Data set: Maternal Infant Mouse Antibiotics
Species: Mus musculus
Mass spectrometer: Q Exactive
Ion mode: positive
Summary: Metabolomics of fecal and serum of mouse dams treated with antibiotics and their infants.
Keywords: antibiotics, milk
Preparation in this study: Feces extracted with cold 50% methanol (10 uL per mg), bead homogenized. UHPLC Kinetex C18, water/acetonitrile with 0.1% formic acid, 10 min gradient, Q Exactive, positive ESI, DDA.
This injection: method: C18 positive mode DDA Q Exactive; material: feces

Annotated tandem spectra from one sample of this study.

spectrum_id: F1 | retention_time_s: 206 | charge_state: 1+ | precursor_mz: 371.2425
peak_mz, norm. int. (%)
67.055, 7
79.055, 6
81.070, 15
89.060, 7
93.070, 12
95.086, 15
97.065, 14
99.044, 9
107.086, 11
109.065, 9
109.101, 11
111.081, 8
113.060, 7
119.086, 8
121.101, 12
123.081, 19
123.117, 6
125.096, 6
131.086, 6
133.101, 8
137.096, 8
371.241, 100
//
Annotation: Unassigned.

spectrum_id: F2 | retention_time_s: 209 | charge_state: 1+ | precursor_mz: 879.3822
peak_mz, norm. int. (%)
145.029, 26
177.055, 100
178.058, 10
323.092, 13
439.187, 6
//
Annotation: Unassigned.

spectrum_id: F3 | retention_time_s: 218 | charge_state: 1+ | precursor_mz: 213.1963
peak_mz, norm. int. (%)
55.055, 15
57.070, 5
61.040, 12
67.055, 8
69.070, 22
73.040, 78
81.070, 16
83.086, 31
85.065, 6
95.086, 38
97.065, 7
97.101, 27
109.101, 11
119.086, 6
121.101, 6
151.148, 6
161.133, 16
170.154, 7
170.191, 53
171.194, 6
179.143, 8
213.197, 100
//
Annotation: Unassigned.

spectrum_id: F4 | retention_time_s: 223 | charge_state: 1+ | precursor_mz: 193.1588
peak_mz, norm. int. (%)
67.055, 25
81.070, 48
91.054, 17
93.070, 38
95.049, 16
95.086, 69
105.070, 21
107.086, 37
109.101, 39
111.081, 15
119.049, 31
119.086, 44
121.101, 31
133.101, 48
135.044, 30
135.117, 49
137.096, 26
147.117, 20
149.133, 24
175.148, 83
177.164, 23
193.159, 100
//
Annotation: The ion is C13H21O+. (p = 1.00).
Peaks:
  193.159: precursor
  175.148: C13H19+
  149.133: C11H17+
  147.117: C11H15+
  137.096: C9H13O+
  135.117: C10H15+
  133.101: C10H13+
  121.101: C9H13+
  119.086: C9H11+
  111.081: C7H11O+
  109.101: C8H13+
  107.086: C8H11+
  105.070: C8H9+
  95.086: C7H11+
  95.049: C6H7O+
  93.070: C7H9+
  91.054: C7H7+
  81.070: C6H9+
  67.055: C5H7+

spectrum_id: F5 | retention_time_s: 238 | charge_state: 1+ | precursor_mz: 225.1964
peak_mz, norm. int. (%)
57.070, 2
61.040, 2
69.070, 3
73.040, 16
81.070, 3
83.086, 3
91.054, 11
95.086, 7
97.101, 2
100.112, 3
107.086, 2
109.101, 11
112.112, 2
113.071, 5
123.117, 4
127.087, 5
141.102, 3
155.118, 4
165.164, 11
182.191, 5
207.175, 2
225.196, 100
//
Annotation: The ion is C13H25N2O+. (p = 0.99).
Peaks:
  225.196: precursor
  182.191: C12H24N+
  165.164: C12H21+
  155.118: C8H15N2O+
  141.102: C7H13N2O+
  127.087: C6H11N2O+
  123.117: C9H15+
  113.071: C5H9N2O+
  112.112: C7H14N+
  109.101: C8H13+
  107.086: C8H11+
  100.112: C6H14N+
  97.101: C7H13+
  95.086: C7H11+
  91.054: C7H7+
  83.086: C6H11+
  81.070: C6H9+
  73.040: C2H5N2O+
  69.070: C5H9+
  57.070: C4H9+

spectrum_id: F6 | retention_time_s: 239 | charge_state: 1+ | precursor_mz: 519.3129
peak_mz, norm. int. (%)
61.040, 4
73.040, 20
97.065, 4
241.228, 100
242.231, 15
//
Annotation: No confident match or formula.
